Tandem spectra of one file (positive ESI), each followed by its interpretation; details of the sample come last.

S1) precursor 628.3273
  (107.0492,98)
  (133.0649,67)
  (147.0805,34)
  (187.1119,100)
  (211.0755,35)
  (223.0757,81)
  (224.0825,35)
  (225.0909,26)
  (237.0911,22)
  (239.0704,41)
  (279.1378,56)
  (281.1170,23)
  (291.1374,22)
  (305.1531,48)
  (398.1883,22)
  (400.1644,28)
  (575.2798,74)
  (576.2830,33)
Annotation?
C38H46NO7+; most likely C38H42O7 as [M+NH4]+. No structure assigned. (p = 0.95). Retention 4.0 min.
Peaks:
m/z 107.0492 C7H7O+
m/z 133.0649 C9H9O+
m/z 147.0805 C10H11O+
m/z 187.1119 C13H15O+
m/z 211.0755 C14H11O2+
m/z 223.0757 C15H11O2+
m/z 224.0825 C15H12O2+•
m/z 225.0909 C15H13O2+
m/z 237.0911 C16H13O2+
m/z 239.0704 C15H11O3+
m/z 279.1378 C19H19O2+
m/z 281.1170 C18H17O3+
m/z 291.1374 C20H19O2+
m/z 305.1531 C21H21O2+
m/z 398.1883 C27H26O3+•
m/z 400.1644 C26H24O4+•
m/z 575.2798 C38H39O5+ (2 H2O + NH3 lost)
Chance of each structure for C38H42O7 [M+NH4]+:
Oc1ccc(C=CC(C(O)CCCc2ccc(O)cc2)C2C(O)CC(CCc3ccc(O)cc3)OC2c2ccc(O)cc2)cc1 (11%)
none of these (89%)

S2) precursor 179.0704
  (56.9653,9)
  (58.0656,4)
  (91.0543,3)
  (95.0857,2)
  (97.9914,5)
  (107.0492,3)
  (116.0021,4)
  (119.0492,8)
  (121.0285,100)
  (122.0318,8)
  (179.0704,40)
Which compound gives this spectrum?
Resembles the [M+H]+ spectrum of 4-Hydroxycoumarin (O=c1cc(O)c2ccccc2o1, m/z 163.0390); the precursor differs by +CH4. 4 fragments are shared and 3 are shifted. That gives C10H10O3 ([M+H]+). The formula is firmer than the structure. Retention 3.7 min.
Peaks:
m/z 91.0543 C7H7+ (C3H4O3 lost)
m/z 95.0857 C7H11+ (C3O3 lost)
m/z 107.0492 C7H7O+ (C3H4O2 lost)
m/z 119.0492 C8H7O+ (C2H4O2 lost)
m/z 121.0285 C7H5O2+ (C3H6O lost)
m/z 179.0704 precursor

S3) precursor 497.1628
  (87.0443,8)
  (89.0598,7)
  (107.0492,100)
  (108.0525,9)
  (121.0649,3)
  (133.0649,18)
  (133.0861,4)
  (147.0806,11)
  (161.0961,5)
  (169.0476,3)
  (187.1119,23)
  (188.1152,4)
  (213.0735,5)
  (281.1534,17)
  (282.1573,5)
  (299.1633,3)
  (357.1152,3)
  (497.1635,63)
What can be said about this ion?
C21H30NaO12+; most likely C21H30O12 as [M+Na]+. No structure assigned. (p = 0.97). Retention 2.3 min.
Peaks:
m/z 87.0443 C4H7O2+
m/z 89.0598 C4H9O2+
m/z 107.0492 C7H7O+
m/z 133.0649 C9H9O+
m/z 133.0861 C6H13O3+
m/z 147.0806 C10H11O+
m/z 161.0961 C11H13O+
m/z 187.1119 C13H15O+
m/z 213.0735 C8H14NaO5+
m/z 281.1534 C19H21O2+
m/z 497.1635 precursor

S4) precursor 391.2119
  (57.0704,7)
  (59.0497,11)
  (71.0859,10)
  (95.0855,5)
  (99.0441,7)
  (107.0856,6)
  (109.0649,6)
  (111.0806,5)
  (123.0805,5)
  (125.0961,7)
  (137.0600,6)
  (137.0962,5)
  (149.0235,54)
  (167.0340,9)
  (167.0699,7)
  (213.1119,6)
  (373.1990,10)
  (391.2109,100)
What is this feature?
The ion is C22H31O6+. (p = 0.97). Retention 2.6 min.
Peaks:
m/z 57.0704 C4H9+
m/z 59.0497 C3H7O+
m/z 71.0859 C5H11+
m/z 95.0855 C7H11+
m/z 99.0441 C5H7O2+
m/z 107.0856 C8H11+
m/z 109.0649 C7H9O+
m/z 111.0806 C7H11O+
m/z 123.0805 C8H11O+
m/z 125.0961 C8H13O+
m/z 137.0600 C8H9O2+
m/z 137.0962 C9H13O+
m/z 149.0235 C8H5O3+
m/z 167.0340 C8H7O4+
m/z 167.0699 C9H11O3+
m/z 213.1119 C11H17O4+
m/z 373.1990 C22H29O5+ (H2O lost)
m/z 391.2109 precursor

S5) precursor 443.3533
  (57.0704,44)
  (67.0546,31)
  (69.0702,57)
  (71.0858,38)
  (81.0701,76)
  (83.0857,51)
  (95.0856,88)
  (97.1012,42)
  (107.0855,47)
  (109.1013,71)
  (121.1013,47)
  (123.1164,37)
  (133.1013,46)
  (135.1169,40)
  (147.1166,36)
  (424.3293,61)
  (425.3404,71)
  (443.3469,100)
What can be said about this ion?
No confident match or formula. Retention 5.2 min.

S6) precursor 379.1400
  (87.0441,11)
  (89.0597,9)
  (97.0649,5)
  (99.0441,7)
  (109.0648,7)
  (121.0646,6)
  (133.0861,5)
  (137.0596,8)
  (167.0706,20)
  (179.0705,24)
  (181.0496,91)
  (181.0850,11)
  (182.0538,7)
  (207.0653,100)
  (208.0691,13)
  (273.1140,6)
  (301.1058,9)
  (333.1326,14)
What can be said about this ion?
C19H23O8+; most likely C19H22O8 as [M+H]+. No structure assigned. (p = 0.93). Retention 2.2 min.
Peaks:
m/z 87.0441 C4H7O2+
m/z 89.0597 C4H9O2+
m/z 97.0649 C6H9O+
m/z 99.0441 C5H7O2+
m/z 109.0648 C7H9O+
m/z 121.0646 C8H9O+
m/z 133.0861 C6H13O3+
m/z 137.0596 C8H9O2+
m/z 167.0706 C9H11O3+
m/z 179.0705 C10H11O3+
m/z 181.0496 C9H9O4+
m/z 181.0850 C10H13O3+
m/z 207.0653 C11H11O4+
m/z 273.1140 C16H17O4+
m/z 301.1058 C17H17O5+ (C2H6O3 lost)
m/z 333.1326 C18H21O6+ (CH2O2 lost)
Chance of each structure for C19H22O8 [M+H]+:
COc1cc(C(=O)C(CO)c2cc(OC)c(O)c(OC)c2)cc(OC)c1O (18%)
COc1cc(C(=O)C(CO)Oc2c(OC)cccc2OC)cc(OC)c1O (7%)
none of these (75%)

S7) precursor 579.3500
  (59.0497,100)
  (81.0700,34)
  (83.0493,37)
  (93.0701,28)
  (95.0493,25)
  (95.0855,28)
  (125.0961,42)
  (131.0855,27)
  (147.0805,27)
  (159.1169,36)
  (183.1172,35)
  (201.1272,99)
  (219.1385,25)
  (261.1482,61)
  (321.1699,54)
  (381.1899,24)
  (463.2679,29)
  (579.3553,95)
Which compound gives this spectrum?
The ion is C32H51O9+. (p = 0.98). Retention 3.4 min.
Peaks:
m/z 59.0497 C3H7O+
m/z 81.0700 C6H9+
m/z 83.0493 C5H7O+
m/z 93.0701 C7H9+
m/z 95.0493 C6H7O+
m/z 95.0855 C7H11+
m/z 125.0961 C8H13O+
m/z 131.0855 C10H11+
m/z 147.0805 C10H11O+
m/z 159.1169 C12H15+
m/z 183.1172 C14H15+
m/z 201.1272 C14H17O+
m/z 219.1385 C14H19O2+
m/z 261.1482 C16H21O3+
m/z 321.1699 C18H25O5+
m/z 381.1899 C20H29O7+
m/z 463.2679 C26H39O7+
m/z 579.3553 precursor

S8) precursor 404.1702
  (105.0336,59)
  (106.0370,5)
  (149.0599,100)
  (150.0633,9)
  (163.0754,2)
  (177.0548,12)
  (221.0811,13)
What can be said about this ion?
C21H26NO7+; most likely C21H22O7 as [M+NH4]+. No structure assigned. (p = 0.96). Retention 4.1 min.
Peaks:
m/z 105.0336 C7H5O+
m/z 149.0599 C9H9O2+
m/z 177.0548 C10H9O3+
m/z 221.0811 C12H13O4+
Chance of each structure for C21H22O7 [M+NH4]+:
O=C(OCCOCCOCCOC(=O)c1ccccc1)C(=O)c1ccccc1 (44%)
CC(OC(=O)c1ccccc1)C(=O)OCCOCCOC(=O)c1ccccc1 (in silico) (8%)
none of these (48%)

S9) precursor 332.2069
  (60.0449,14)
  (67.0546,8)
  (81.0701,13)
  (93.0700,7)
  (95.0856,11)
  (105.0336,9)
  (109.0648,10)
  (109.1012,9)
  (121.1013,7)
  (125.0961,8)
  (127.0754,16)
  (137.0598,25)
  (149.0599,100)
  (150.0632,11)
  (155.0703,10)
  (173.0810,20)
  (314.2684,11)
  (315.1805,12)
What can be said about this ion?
C16H30NO6+; most likely C16H26O6 as [M+NH4]+. No structure assigned. (p = 0.90). Retention 3.0 min.
Peaks:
m/z 67.0546 C5H7+
m/z 81.0701 C6H9+
m/z 93.0700 C7H9+
m/z 95.0856 C7H11+
m/z 105.0336 C7H5O+
m/z 109.0648 C7H9O+
m/z 109.1012 C8H13+
m/z 121.1013 C9H13+
m/z 125.0961 C8H13O+
m/z 127.0754 C7H11O2+
m/z 137.0598 C8H9O2+
m/z 149.0599 C9H9O2+
m/z 155.0703 C8H11O3+
m/z 173.0810 C8H13O4+
m/z 315.1805 C16H27O6+ (NH3 lost)

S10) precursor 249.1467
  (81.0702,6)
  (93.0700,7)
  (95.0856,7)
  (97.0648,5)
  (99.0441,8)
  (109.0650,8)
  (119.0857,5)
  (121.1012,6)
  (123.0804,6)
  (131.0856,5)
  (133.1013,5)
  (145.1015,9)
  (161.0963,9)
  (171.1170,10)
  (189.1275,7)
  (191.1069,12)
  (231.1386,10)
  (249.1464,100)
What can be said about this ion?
Unknown. Retention 2.5 min.

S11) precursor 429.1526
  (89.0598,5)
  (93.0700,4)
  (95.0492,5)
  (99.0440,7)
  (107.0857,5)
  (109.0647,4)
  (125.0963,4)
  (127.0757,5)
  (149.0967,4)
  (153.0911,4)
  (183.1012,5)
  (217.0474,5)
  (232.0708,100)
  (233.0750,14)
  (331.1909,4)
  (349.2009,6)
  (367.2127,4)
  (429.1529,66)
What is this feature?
C21H26NaO8+; most likely C21H26O8 as [M+Na]+. No structure assigned. (p = 0.93). Retention 2.4 min.
Peaks:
m/z 89.0598 C4H9O2+
m/z 95.0492 C6H7O+
m/z 99.0440 C5H7O2+
m/z 107.0857 C8H11+
m/z 125.0963 C8H13O+
m/z 127.0757 C7H11O2+
m/z 149.0967 C10H13O+
m/z 183.1012 C10H15O3+
m/z 217.0474 C10H10NaO4+
m/z 232.0708 C11H13NaO4+•
m/z 429.1529 precursor
Chance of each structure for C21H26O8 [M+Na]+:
COc1cc(C(O)C(CO)Oc2c(OC)cc(C=CCO)cc2OC)ccc1O (15%)
none of these (85%)

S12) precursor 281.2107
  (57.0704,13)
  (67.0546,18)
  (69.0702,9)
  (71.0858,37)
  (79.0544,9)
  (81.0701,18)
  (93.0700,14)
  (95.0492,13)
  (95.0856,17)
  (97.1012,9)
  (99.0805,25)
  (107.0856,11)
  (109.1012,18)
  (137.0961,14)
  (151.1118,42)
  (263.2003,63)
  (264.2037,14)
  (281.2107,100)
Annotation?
Level 3: related to FA 18:2;O, with -CH4 (-16.0313 Da). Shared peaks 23, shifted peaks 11. Likely C17H28O3, observed as [M+H]+. The scaffold is a hypothesis. Retention 3.7 min.
Peaks:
m/z 57.0704 C4H9+
m/z 67.0546 C5H7+
m/z 69.0702 C5H9+
m/z 71.0858 C5H11+
m/z 79.0544 C6H7+
m/z 81.0701 C6H9+
m/z 93.0700 C7H9+
m/z 95.0492 C6H7O+
m/z 95.0856 C7H11+
m/z 97.1012 C7H13+
m/z 99.0805 C6H11O+
m/z 107.0856 C8H11+
m/z 109.1012 C8H13+
m/z 137.0961 C9H13O+
m/z 151.1118 C10H15O+
m/z 263.2003 C17H27O2+ (H2O lost)
m/z 281.2107 precursor

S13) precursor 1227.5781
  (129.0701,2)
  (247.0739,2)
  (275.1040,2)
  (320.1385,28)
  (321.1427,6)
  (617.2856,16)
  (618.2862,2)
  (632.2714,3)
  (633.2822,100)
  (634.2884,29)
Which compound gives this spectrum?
No annotation. Retention 4.0 min.

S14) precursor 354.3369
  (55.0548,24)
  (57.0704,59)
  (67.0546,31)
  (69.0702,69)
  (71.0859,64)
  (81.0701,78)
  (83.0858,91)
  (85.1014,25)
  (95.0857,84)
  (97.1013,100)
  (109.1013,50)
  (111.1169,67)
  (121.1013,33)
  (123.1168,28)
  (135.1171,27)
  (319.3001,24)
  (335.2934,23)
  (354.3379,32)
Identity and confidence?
Level 3: related to FA 22:1 amide, with +O (+15.9949 Da). (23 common, 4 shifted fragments) Likely C22H43NO2, observed as [M+H]+. Probably an extra oxygen (hydroxylated or oxidized form); the site is not known. The scaffold is a hypothesis. Retention 5.1 min.
Peaks:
m/z 55.0548 C4H7+
m/z 57.0704 C4H9+
m/z 67.0546 C5H7+
m/z 69.0702 C5H9+
m/z 71.0859 C5H11+
m/z 81.0701 C6H9+
m/z 83.0858 C6H11+
m/z 85.1014 C6H13+
m/z 95.0857 C7H11+
m/z 97.1013 C7H13+
m/z 109.1013 C8H13+
m/z 111.1169 C8H15+
m/z 121.1013 C9H13+
m/z 123.1168 C9H15+
m/z 135.1171 C10H15+
m/z 319.3001 C22H39O+ (H2O + NH3 lost)
m/z 354.3379 precursor

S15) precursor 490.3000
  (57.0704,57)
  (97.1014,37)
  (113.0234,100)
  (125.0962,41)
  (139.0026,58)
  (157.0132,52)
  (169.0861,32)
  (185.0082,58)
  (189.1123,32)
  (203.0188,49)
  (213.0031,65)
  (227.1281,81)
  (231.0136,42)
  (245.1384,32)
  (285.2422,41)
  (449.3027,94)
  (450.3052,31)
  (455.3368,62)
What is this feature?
C24H44NO9+; most likely C24H40O9 as [M+NH4]+. No structure assigned. Class: Carboxylic acids and derivatives. (p = 0.97). Retention 5.0 min.
Peaks:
m/z 57.0704 C4H9+
m/z 97.1014 C7H13+
m/z 113.0234 C5H5O3+
m/z 125.0962 C8H13O+
m/z 157.0132 C6H5O5+
m/z 169.0861 C9H13O3+
m/z 185.0082 C7H5O6+
m/z 189.1123 C9H17O4+
m/z 203.0188 C7H7O7+
m/z 213.0031 C8H5O7+
m/z 227.1281 C12H19O4+
m/z 231.0136 C8H7O8+
m/z 245.1384 C12H21O5+
m/z 285.2422 C17H33O3+

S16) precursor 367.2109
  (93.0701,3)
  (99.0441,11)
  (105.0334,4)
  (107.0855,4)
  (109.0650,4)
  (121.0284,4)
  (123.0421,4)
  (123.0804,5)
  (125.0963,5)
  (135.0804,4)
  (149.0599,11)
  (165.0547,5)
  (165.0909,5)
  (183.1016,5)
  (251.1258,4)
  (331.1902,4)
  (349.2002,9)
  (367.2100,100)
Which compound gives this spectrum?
The ion is C20H31O6+. (p = 0.93). Retention 2.6 min.
Peaks:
m/z 93.0701 C7H9+
m/z 99.0441 C5H7O2+
m/z 105.0334 C7H5O+
m/z 107.0855 C8H11+
m/z 109.0650 C7H9O+
m/z 121.0284 C7H5O2+
m/z 123.0804 C8H11O+
m/z 125.0963 C8H13O+
m/z 135.0804 C9H11O+
m/z 149.0599 C9H9O2+
m/z 165.0547 C9H9O3+
m/z 165.0909 C10H13O2+
m/z 183.1016 C10H15O3+
m/z 331.1902 C20H27O4+ (2 H2O lost)
m/z 349.2002 C20H29O5+ (H2O lost)
m/z 367.2100 precursor

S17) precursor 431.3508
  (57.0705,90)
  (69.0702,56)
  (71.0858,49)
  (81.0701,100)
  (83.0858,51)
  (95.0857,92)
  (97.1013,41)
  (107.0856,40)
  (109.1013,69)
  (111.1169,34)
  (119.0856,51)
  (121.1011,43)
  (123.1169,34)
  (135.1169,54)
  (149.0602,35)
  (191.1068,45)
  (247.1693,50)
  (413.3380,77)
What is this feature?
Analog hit: cholestan-6-oxo-3,5-diol (LMST01010126) | CC(C)CCCC(C)C1CCC2C3CC(=O)C4(O)CC(O)CCC4(C)C3CCC12C | [M+H-H2O]+ | delta +30.0106 | +CH2O. 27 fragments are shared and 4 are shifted. That gives C28H47O3+. Treat the relationship as a lead only. Retention 5.2 min.
Peaks:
m/z 57.0705 C4H9+
m/z 69.0702 C5H9+
m/z 71.0858 C5H11+
m/z 81.0701 C6H9+
m/z 83.0858 C6H11+
m/z 95.0857 C7H11+
m/z 97.1013 C7H13+
m/z 107.0856 C8H11+
m/z 109.1013 C8H13+
m/z 111.1169 C8H15+
m/z 119.0856 C9H11+
m/z 121.1011 C9H13+
m/z 123.1169 C9H15+
m/z 135.1169 C10H15+

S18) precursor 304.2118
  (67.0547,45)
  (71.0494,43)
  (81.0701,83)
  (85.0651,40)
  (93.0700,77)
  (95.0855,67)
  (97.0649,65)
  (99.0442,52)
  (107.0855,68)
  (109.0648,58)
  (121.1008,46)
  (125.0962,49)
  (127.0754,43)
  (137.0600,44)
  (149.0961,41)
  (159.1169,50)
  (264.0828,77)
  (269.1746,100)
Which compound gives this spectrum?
C15H30NO5+; most likely C15H26O5 as [M+NH4]+. No structure assigned. (p = 0.97). Retention 2.8 min.
Peaks:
m/z 67.0547 C5H7+
m/z 71.0494 C4H7O+
m/z 81.0701 C6H9+
m/z 85.0651 C5H9O+
m/z 93.0700 C7H9+
m/z 95.0855 C7H11+
m/z 97.0649 C6H9O+
m/z 99.0442 C5H7O2+
m/z 107.0855 C8H11+
m/z 109.0648 C7H9O+
m/z 121.1008 C9H13+
m/z 125.0962 C8H13O+
m/z 127.0754 C7H11O2+
m/z 137.0600 C8H9O2+
m/z 149.0961 C10H13O+
m/z 159.1169 C12H15+
m/z 269.1746 C15H25O4+ (H2O + NH3 lost)

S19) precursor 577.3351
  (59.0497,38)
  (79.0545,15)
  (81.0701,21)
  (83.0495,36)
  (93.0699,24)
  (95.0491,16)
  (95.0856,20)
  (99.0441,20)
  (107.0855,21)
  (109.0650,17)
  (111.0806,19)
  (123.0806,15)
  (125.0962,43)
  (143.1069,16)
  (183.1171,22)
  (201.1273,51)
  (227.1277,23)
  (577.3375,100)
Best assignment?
The ion is C32H49O9+. (p = 0.98). Retention 3.2 min.
Peaks:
m/z 59.0497 C3H7O+
m/z 79.0545 C6H7+
m/z 81.0701 C6H9+
m/z 83.0495 C5H7O+
m/z 93.0699 C7H9+
m/z 95.0491 C6H7O+
m/z 95.0856 C7H11+
m/z 99.0441 C5H7O2+
m/z 107.0855 C8H11+
m/z 109.0650 C7H9O+
m/z 111.0806 C7H11O+
m/z 123.0806 C8H11O+
m/z 125.0962 C8H13O+
m/z 143.1069 C8H15O2+
m/z 183.1171 C14H15+
m/z 201.1273 C14H17O+
m/z 227.1277 C12H19O4+
m/z 577.3375 precursor

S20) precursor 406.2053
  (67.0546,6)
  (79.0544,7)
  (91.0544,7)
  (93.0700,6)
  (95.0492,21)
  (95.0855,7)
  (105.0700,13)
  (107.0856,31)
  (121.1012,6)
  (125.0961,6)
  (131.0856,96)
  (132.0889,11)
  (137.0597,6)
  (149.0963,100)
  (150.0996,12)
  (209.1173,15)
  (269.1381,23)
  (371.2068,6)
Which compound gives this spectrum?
C18H32NO9+; most likely C18H28O9 as [M+NH4]+. No structure assigned. (p = 0.95). Retention 2.8 min.
Peaks:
m/z 67.0546 C5H7+
m/z 79.0544 C6H7+
m/z 91.0544 C7H7+
m/z 93.0700 C7H9+
m/z 95.0492 C6H7O+
m/z 95.0855 C7H11+
m/z 105.0700 C8H9+
m/z 107.0856 C8H11+
m/z 121.1012 C9H13+
m/z 125.0961 C8H13O+
m/z 131.0856 C10H11+
m/z 137.0597 C8H9O2+
m/z 149.0963 C10H13O+
m/z 209.1173 C12H17O3+
m/z 269.1381 C14H21O5+
Chance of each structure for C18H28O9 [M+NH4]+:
CC(=O)OCC(OC(C)=O)C1(C)CCC(C(C)(COC(C)=O)OC(C)=O)O1 (11%)
none of these (89%)

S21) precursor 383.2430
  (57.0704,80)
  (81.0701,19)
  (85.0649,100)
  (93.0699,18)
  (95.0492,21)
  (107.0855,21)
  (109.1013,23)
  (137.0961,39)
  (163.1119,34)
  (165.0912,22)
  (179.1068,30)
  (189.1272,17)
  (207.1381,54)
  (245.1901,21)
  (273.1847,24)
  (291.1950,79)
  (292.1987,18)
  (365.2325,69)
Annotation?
The ion is C21H35O6+. (p = 0.93). Retention 3.5 min.
Peaks:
m/z 57.0704 C4H9+
m/z 81.0701 C6H9+
m/z 85.0649 C5H9O+
m/z 93.0699 C7H9+
m/z 95.0492 C6H7O+
m/z 107.0855 C8H11+
m/z 109.1013 C8H13+
m/z 137.0961 C9H13O+
m/z 163.1119 C11H15O+
m/z 165.0912 C10H13O2+
m/z 179.1068 C11H15O2+
m/z 189.1272 C13H17O+
m/z 207.1381 C13H19O2+
m/z 245.1901 C17H25O+
m/z 273.1847 C18H25O2+
m/z 291.1950 C18H27O3+ (C3H8O3 lost)
m/z 365.2325 C21H33O5+ (H2O lost)

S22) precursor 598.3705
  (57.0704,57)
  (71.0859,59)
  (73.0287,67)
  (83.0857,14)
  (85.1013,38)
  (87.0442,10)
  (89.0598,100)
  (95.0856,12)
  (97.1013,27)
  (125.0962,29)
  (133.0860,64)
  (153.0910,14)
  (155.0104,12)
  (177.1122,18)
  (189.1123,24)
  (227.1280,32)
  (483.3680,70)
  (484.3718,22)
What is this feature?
The ion is C28H57NO10P+. Class: Glycerophospholipids. (p = 0.99). Retention 5.0 min.
Peaks:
m/z 57.0704 C4H9+
m/z 71.0859 C5H11+
m/z 73.0287 C3H5O2+
m/z 83.0857 C6H11+
m/z 85.1013 C6H13+
m/z 87.0442 C4H7O2+
m/z 89.0598 C4H9O2+
m/z 95.0856 C7H11+
m/z 97.1013 C7H13+
m/z 125.0962 C8H13O+
m/z 133.0860 C6H13O3+
m/z 153.0910 C9H13O2+
m/z 155.0104 C3H8O5P+
m/z 177.1122 C8H17O4+
m/z 189.1123 C9H17O4+
m/z 227.1280 C12H19O4+

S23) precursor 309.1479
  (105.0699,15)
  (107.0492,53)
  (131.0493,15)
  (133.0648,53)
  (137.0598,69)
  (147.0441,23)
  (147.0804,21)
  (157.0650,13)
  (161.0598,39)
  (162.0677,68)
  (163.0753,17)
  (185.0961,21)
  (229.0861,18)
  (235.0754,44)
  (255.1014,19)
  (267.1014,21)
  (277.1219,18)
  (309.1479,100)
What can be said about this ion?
The ion is C20H21O3+. (p = 0.98). Retention 3.4 min.
Peaks:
m/z 105.0699 C8H9+
m/z 107.0492 C7H7O+
m/z 131.0493 C9H7O+
m/z 133.0648 C9H9O+
m/z 137.0598 C8H9O2+
m/z 147.0441 C9H7O2+
m/z 147.0804 C10H11O+
m/z 157.0650 C11H9O+
m/z 161.0598 C10H9O2+
m/z 162.0677 C10H10O2+•
m/z 163.0753 C10H11O2+
m/z 185.0961 C13H13O+
m/z 229.0861 C14H13O3+ (C6H8 lost)
m/z 235.0754 C16H11O2+ (C4H10O lost)
m/z 255.1014 C16H15O3+ (C4H6 lost)
m/z 267.1014 C17H15O3+ (C3H6 lost)
m/z 277.1219 C19H17O2+ (CH4O lost)
m/z 309.1479 precursor

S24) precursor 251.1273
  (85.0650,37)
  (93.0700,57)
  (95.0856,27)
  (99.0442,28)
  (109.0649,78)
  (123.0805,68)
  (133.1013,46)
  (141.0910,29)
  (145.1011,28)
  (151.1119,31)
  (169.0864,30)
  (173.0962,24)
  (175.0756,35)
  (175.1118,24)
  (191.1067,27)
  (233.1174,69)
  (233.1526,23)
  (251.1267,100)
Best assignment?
The ion is C14H19O4+. (p = 1.00). Retention 2.2 min.
Peaks:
m/z 85.0650 C5H9O+
m/z 93.0700 C7H9+
m/z 95.0856 C7H11+
m/z 99.0442 C5H7O2+
m/z 109.0649 C7H9O+
m/z 123.0805 C8H11O+
m/z 133.1013 C10H13+
m/z 141.0910 C8H13O2+
m/z 145.1011 C11H13+
m/z 151.1119 C10H15O+
m/z 169.0864 C9H13O3+ (C5H6O lost)
m/z 173.0962 C12H13O+ (C2H6O3 lost)
m/z 175.0756 C11H11O2+ (C3H8O2 lost)
m/z 175.1118 C12H15O+ (C2H4O3 lost)
m/z 191.1067 C12H15O2+ (C2H4O2 lost)
m/z 233.1174 C14H17O3+ (H2O lost)
m/z 251.1267 precursor

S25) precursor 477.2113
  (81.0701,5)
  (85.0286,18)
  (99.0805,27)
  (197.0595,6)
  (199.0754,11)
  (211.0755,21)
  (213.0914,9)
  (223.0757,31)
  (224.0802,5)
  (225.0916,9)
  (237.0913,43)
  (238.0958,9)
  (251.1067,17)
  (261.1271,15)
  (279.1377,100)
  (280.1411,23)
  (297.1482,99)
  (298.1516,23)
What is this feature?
C25H33O9+; most likely C25H32O9 as [M+H]+. No structure assigned. (p = 1.00). Retention 2.4 min.
Peaks:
m/z 81.0701 C6H9+
m/z 85.0286 C4H5O2+
m/z 99.0805 C6H11O+
m/z 197.0595 C13H9O2+
m/z 199.0754 C13H11O2+
m/z 211.0755 C14H11O2+
m/z 213.0914 C14H13O2+
m/z 223.0757 C15H11O2+
m/z 225.0916 C15H13O2+
m/z 237.0913 C16H13O2+
m/z 251.1067 C17H15O2+
m/z 261.1271 C19H17O+
m/z 279.1377 C19H19O2+
m/z 297.1482 C19H21O3+

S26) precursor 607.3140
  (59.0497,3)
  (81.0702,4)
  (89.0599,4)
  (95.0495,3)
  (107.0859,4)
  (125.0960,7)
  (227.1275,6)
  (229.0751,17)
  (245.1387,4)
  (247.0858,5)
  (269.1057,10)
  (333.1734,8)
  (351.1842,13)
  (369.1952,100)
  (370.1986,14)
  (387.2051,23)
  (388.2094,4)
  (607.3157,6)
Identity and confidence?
Unknown. Retention 3.0 min.

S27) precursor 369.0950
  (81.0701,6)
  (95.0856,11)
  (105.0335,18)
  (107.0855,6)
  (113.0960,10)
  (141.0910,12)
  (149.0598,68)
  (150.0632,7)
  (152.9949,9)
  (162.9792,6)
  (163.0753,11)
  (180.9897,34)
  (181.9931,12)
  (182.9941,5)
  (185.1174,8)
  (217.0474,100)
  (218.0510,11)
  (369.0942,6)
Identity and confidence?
C18H18NaO7+; most likely C18H18O7 as [M+Na]+. No structure assigned. This ion alone may not settle the call. (p = 0.90). Retention 3.6 min.
Peaks:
m/z 81.0701 C6H9+
m/z 95.0856 C7H11+
m/z 105.0335 C7H5O+
m/z 107.0855 C8H11+
m/z 113.0960 C7H13O+
m/z 141.0910 C8H13O2+
m/z 149.0598 C9H9O2+
m/z 163.0753 C10H11O2+
m/z 217.0474 C10H10NaO4+
m/z 369.0942 precursor

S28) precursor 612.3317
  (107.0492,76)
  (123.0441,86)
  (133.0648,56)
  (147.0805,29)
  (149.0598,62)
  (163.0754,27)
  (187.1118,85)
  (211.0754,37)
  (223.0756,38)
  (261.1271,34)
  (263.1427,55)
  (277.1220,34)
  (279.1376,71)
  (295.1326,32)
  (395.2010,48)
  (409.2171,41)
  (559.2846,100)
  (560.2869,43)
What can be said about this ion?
C38H46NO6+; most likely C38H42O6 as [M+NH4]+. No structure assigned. (p = 0.96). Retention 4.0 min.
Peaks:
m/z 107.0492 C7H7O+
m/z 123.0441 C7H7O2+
m/z 133.0648 C9H9O+
m/z 147.0805 C10H11O+
m/z 149.0598 C9H9O2+
m/z 163.0754 C10H11O2+
m/z 187.1118 C13H15O+
m/z 211.0754 C14H11O2+
m/z 223.0756 C15H11O2+
m/z 261.1271 C19H17O+
m/z 263.1427 C19H19O+
m/z 277.1220 C19H17O2+
m/z 279.1376 C19H19O2+
m/z 295.1326 C19H19O3+
m/z 395.2010 C28H27O2+
m/z 409.2171 C29H29O2+
m/z 559.2846 C38H39O4+ (2 H2O + NH3 lost)

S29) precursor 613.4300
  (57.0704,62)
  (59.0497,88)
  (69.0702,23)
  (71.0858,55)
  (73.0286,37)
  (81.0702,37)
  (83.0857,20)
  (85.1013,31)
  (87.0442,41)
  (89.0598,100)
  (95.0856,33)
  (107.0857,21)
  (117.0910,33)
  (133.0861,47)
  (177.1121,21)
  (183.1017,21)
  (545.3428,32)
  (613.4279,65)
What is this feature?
C32H62NaO9+; most likely C32H62O9 as [M+Na]+. No structure assigned. Class: Fatty Acyls. This ion alone may not settle the call. (p = 0.92). Retention 5.3 min.
Peaks:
m/z 57.0704 C4H9+
m/z 59.0497 C3H7O+
m/z 69.0702 C5H9+
m/z 71.0858 C5H11+
m/z 73.0286 C3H5O2+
m/z 81.0702 C6H9+
m/z 83.0857 C6H11+
m/z 85.1013 C6H13+
m/z 87.0442 C4H7O2+
m/z 95.0856 C7H11+
m/z 107.0857 C8H11+
m/z 117.0910 C6H13O2+
m/z 183.1017 C10H15O3+
m/z 613.4279 precursor

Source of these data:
Source: Homo sapiens
Acquired on: Q Exactive
Study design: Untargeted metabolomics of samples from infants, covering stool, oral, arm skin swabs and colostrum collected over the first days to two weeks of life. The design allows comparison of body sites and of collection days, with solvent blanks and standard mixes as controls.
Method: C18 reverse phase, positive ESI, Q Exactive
Material: arm skin swab
Extract: ethanol-water (9:1)
Repository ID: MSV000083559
